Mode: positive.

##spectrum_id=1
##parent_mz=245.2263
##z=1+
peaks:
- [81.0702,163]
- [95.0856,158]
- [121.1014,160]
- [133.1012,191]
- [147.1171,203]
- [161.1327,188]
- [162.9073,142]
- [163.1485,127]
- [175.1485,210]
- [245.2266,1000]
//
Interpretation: The ion is C18H29+. Retention time: 11.0 min.
Peaks: m/z 81.0702 C6H9+; m/z 95.0856 C7H11+; m/z 121.1014 C9H13+; m/z 133.1012 C10H13+; m/z 147.1171 C11H15+ (loss of C7H14); m/z 161.1327 C12H17+ (loss of C6H12); m/z 163.1485 C12H19+ (loss of C6H10); m/z 175.1485 C13H19+ (loss of C5H10); m/z 245.2266 precursor

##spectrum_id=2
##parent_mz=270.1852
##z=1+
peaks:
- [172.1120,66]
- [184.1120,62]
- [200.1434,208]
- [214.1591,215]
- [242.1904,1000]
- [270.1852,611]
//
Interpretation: Likely formula C18H23NO ([M+H]+, ion C18H24NO+). Retention time: 10.6 min.
Peaks: m/z 172.1120 C12H14N+ (loss of C6H10O); m/z 184.1120 C13H14N+ (loss of C5H10O); m/z 200.1434 C14H18N+ (loss of C4H6O); m/z 214.1591 C15H20N+ (loss of C3H4O); m/z 242.1904 C17H24N+ (loss of CO); m/z 270.1852 precursor

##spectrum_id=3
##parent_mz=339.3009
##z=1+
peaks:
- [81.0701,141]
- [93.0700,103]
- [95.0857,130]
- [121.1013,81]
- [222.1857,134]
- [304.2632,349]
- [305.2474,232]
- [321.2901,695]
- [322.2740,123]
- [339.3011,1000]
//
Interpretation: The ion is C20H39N2O2+. Retention time: 11.2 min.
Peaks: m/z 81.0701 C6H9+; m/z 93.0700 C7H9+; m/z 95.0857 C7H11+; m/z 121.1013 C9H13+; m/z 222.1857 C14H24NO+; m/z 304.2632 C20H34NO+ (loss of H2O + NH3); m/z 321.2901 C20H37N2O+ (loss of H2O); m/z 322.2740 C20H36NO2+ (loss of NH3); m/z 339.3011 precursor

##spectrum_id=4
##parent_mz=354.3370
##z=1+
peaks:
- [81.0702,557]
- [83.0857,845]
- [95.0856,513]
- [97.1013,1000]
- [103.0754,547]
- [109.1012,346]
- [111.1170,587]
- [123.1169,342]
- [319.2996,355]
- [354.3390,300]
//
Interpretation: The ion is C22H44NO2+. Retention time: 11.2 min.
Peaks: m/z 81.0702 C6H9+; m/z 83.0857 C6H11+; m/z 95.0856 C7H11+; m/z 97.1013 C7H13+; m/z 103.0754 C5H11O2+; m/z 109.1012 C8H13+; m/z 111.1170 C8H15+; m/z 123.1169 C9H15+; m/z 319.2996 C22H39O+ (loss of H2O + NH3); m/z 354.3390 precursor

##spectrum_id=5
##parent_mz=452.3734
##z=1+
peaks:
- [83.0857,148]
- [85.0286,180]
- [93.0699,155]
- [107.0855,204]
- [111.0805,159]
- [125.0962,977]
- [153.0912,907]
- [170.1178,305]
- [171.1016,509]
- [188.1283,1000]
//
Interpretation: Ion formula probably C27H50NO4+. Retention time: 11.5 min.
Peaks: m/z 83.0857 C6H11+; m/z 85.0286 C4H5O2+; m/z 93.0699 C7H9+; m/z 107.0855 C8H11+; m/z 111.0805 C7H11O+; m/z 125.0962 C8H13O+; m/z 153.0912 C9H13O2+; m/z 170.1178 C9H16NO2+; m/z 171.1016 C9H15O3+; m/z 188.1283 C9H18NO3+

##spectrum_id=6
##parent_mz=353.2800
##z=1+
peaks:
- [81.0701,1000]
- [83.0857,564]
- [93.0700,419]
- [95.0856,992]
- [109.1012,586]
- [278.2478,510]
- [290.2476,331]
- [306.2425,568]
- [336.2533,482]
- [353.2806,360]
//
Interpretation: The ion is C20H37N2O3+. Retention time: 11.2 min.
Peaks: m/z 81.0701 C6H9+; m/z 83.0857 C6H11+; m/z 93.0700 C7H9+; m/z 95.0856 C7H11+; m/z 109.1012 C8H13+; m/z 278.2478 C18H32NO+ (loss of C2H5NO2); m/z 290.2476 C19H32NO+ (loss of CH5NO2); m/z 306.2425 C19H32NO2+ (loss of CH5NO); m/z 336.2533 C20H34NO3+ (loss of NH3); m/z 353.2806 precursor

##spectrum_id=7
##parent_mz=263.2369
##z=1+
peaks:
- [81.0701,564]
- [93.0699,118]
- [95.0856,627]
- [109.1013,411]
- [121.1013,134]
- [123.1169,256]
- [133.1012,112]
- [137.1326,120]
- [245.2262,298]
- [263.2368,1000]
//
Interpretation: The ion is C18H31O+. Class: Fatty Acyls. Retention time: 10.9 min.
Peaks: m/z 81.0701 C6H9+; m/z 93.0699 C7H9+; m/z 95.0856 C7H11+; m/z 109.1013 C8H13+; m/z 121.1013 C9H13+; m/z 123.1169 C9H15+; m/z 133.1012 C10H13+; m/z 137.1326 C10H17+; m/z 245.2262 C18H29+ (loss of H2O); m/z 263.2368 precursor

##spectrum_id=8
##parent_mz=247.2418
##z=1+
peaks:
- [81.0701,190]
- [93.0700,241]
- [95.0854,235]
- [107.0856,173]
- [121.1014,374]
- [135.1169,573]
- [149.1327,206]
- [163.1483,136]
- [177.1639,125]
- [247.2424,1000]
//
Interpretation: The ion is C18H31+. May be an in-source fragment. Retention time: 11.3 min.
Peaks: m/z 81.0701 C6H9+; m/z 93.0700 C7H9+; m/z 95.0854 C7H11+; m/z 107.0856 C8H11+; m/z 121.1014 C9H13+; m/z 135.1169 C10H15+; m/z 149.1327 C11H17+ (loss of C7H14); m/z 163.1483 C12H19+ (loss of C6H12); m/z 177.1639 C13H21+ (loss of C5H10); m/z 247.2424 precursor

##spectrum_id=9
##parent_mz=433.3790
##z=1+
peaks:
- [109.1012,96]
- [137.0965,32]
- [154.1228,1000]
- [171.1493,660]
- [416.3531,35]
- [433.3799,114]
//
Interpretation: The ion is C27H49N2O2+. Retention time: 11.1 min.
Peaks: m/z 109.1012 C8H13+; m/z 154.1228 C9H16NO+; m/z 171.1493 C9H19N2O+; m/z 433.3799 precursor

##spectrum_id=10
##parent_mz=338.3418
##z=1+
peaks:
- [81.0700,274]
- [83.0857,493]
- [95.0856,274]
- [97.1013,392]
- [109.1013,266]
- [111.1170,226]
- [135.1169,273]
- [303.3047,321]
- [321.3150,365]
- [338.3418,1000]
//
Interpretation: The ion is C22H44NO+. Retention time: 11.5 min.
Peaks: m/z 81.0700 C6H9+; m/z 83.0857 C6H11+; m/z 95.0856 C7H11+; m/z 97.1013 C7H13+; m/z 109.1013 C8H13+; m/z 111.1170 C8H15+; m/z 135.1169 C10H15+; m/z 303.3047 C22H39+ (loss of H2O + NH3); m/z 321.3150 C22H41O+ (loss of NH3); m/z 338.3418 precursor

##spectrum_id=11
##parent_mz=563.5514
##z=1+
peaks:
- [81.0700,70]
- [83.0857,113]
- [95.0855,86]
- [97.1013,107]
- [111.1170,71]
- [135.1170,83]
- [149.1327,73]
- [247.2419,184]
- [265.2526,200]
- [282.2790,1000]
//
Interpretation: The ion is C36H71N2O2+. Retention time: 11.3 min.
Peaks: m/z 81.0700 C6H9+; m/z 83.0857 C6H11+; m/z 95.0855 C7H11+; m/z 97.1013 C7H13+; m/z 111.1170 C8H15+; m/z 135.1170 C10H15+; m/z 149.1327 C11H17+; m/z 247.2419 C18H31+; m/z 265.2526 C18H33O+; m/z 282.2790 C18H36NO+

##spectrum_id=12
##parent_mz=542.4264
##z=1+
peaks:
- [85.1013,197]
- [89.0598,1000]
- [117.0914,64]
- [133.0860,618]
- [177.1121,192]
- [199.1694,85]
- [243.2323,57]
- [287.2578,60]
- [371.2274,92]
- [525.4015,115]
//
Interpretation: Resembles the [M+NH4]+ spectrum of Polidocanol (CCCCCCCCCCCCOCCOCCOCCOCCOCCOCCOCCOCCOCCO, m/z 600.4681); the precursor differs by -C3H6O. That gives C27H56O9 ([M+NH4]+). The scaffold is a hypothesis. Retention time: 10.6 min.
Peaks: m/z 85.1013 C6H13+; m/z 89.0598 C4H9O2+; m/z 117.0914 C6H13O2+; m/z 133.0860 C6H13O3+; m/z 177.1121 C8H17O4+; m/z 243.2323 C15H31O2+; m/z 371.2274 C16H35O9+; m/z 525.4015 C27H57O9+ (loss of NH3)

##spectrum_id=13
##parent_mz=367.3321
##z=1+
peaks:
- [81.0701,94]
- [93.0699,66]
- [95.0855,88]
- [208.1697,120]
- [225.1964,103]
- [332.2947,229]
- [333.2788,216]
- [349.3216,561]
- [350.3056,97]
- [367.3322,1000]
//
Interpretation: The ion is C22H43N2O2+. Retention time: 11.7 min.
Peaks: m/z 81.0701 C6H9+; m/z 93.0699 C7H9+; m/z 95.0855 C7H11+; m/z 208.1697 C13H22NO+; m/z 225.1964 C13H25N2O+; m/z 332.2947 C22H38NO+ (loss of H2O + NH3); m/z 349.3216 C22H41N2O+ (loss of H2O); m/z 350.3056 C22H40NO2+ (loss of NH3); m/z 367.3322 precursor

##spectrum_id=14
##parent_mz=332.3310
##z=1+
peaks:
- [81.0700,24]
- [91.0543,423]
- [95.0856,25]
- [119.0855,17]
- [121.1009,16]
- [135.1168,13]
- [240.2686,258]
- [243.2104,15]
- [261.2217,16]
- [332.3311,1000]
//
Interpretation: The ion is C23H42N+. Retention time: 10.5 min.
Peaks: m/z 81.0700 C6H9+; m/z 91.0543 C7H7+; m/z 95.0856 C7H11+; m/z 119.0855 C9H11+; m/z 240.2686 C16H34N+ (loss of C7H8); m/z 332.3311 precursor

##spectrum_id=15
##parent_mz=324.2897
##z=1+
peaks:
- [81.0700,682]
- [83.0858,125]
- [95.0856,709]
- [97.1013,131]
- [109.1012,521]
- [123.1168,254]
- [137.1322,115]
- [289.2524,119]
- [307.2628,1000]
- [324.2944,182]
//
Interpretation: The ion is C20H38NO2+. Retention time: 10.6 min.
Peaks: m/z 81.0700 C6H9+; m/z 83.0858 C6H11+; m/z 95.0856 C7H11+; m/z 97.1013 C7H13+; m/z 109.1012 C8H13+; m/z 123.1168 C9H15+; m/z 137.1322 C10H17+; m/z 289.2524 C20H33O+ (loss of H2O + NH3); m/z 307.2628 C20H35O2+ (loss of NH3)

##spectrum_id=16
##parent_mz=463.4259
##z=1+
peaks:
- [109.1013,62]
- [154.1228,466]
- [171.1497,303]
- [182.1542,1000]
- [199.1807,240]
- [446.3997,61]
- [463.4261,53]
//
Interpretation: The ion is C29H55N2O2+. Retention time: 11.6 min.
Peaks: m/z 109.1013 C8H13+; m/z 154.1228 C9H16NO+; m/z 171.1497 C9H19N2O+; m/z 182.1542 C11H20NO+; m/z 199.1807 C11H23N2O+; m/z 446.3997 C29H52NO2+ (loss of NH3); m/z 463.4261 precursor

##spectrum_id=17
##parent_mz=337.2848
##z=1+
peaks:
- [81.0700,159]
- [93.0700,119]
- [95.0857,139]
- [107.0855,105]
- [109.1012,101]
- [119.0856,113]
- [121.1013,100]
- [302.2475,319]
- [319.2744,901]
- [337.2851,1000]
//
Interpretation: The ion is C20H37N2O2+. Retention time: 11.0 min.
Peaks: m/z 81.0700 C6H9+; m/z 93.0700 C7H9+; m/z 95.0857 C7H11+; m/z 107.0855 C8H11+; m/z 109.1012 C8H13+; m/z 119.0856 C9H11+; m/z 121.1013 C9H13+; m/z 302.2475 C20H32NO+ (loss of H2O + NH3); m/z 319.2744 C20H35N2O+ (loss of H2O); m/z 337.2851 precursor

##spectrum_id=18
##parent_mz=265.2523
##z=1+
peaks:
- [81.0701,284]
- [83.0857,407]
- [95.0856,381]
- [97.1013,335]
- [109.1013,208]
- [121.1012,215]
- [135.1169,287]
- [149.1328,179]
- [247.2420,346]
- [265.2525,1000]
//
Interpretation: The ion is C18H33O+. Retention time: 11.3 min.
Peaks: m/z 81.0701 C6H9+; m/z 83.0857 C6H11+; m/z 95.0856 C7H11+; m/z 97.1013 C7H13+; m/z 109.1013 C8H13+; m/z 121.1012 C9H13+; m/z 135.1169 C10H15+; m/z 149.1328 C11H17+; m/z 247.2420 C18H31+ (loss of H2O); m/z 265.2525 precursor

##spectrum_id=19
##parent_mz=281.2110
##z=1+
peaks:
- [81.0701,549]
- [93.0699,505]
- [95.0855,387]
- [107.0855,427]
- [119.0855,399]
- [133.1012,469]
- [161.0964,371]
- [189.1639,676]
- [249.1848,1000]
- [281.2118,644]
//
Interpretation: The ion is C17H29O3+. Retention time: 10.7 min.
Peaks: m/z 81.0701 C6H9+; m/z 93.0699 C7H9+; m/z 95.0855 C7H11+; m/z 107.0855 C8H11+; m/z 119.0855 C9H11+; m/z 133.1012 C10H13+; m/z 189.1639 C14H21+ (loss of C3H8O3); m/z 249.1848 C16H25O2+ (loss of CH4O); m/z 281.2118 precursor

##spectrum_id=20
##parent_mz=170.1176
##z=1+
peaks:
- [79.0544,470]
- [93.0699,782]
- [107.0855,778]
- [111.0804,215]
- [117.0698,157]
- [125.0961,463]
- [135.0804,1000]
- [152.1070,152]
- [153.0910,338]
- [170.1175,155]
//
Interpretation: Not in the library, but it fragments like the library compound (NCC1(CC(=O)O)CC2CCCC21) offset by -14.0157 = -CH2. Likely C9H15NO2, observed as [M+H]+. The link is tentative. Retention time: 10.7 min.
Peaks: m/z 79.0544 C6H7+ (loss of C3H9NO2); m/z 93.0699 C7H9+ (loss of C2H7NO2); m/z 107.0855 C8H11+ (loss of CH5NO2); m/z 111.0804 C7H11O+ (loss of C2H5NO); m/z 117.0698 C9H9+ (loss of 2 H2O + NH3); m/z 125.0961 C8H13O+ (loss of CH3NO); m/z 135.0804 C9H11O+ (loss of H2O + NH3); m/z 152.1070 C9H14NO+ (loss of H2O); m/z 153.0910 C9H13O2+ (loss of NH3); m/z 170.1175 precursor

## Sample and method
Source given for the study: environmental samples
Mass spectrometer: Q Exactive
Setting: coral reef, Moorea
Material: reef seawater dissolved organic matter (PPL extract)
Extract: solid-phase extraction (PPL)
Study: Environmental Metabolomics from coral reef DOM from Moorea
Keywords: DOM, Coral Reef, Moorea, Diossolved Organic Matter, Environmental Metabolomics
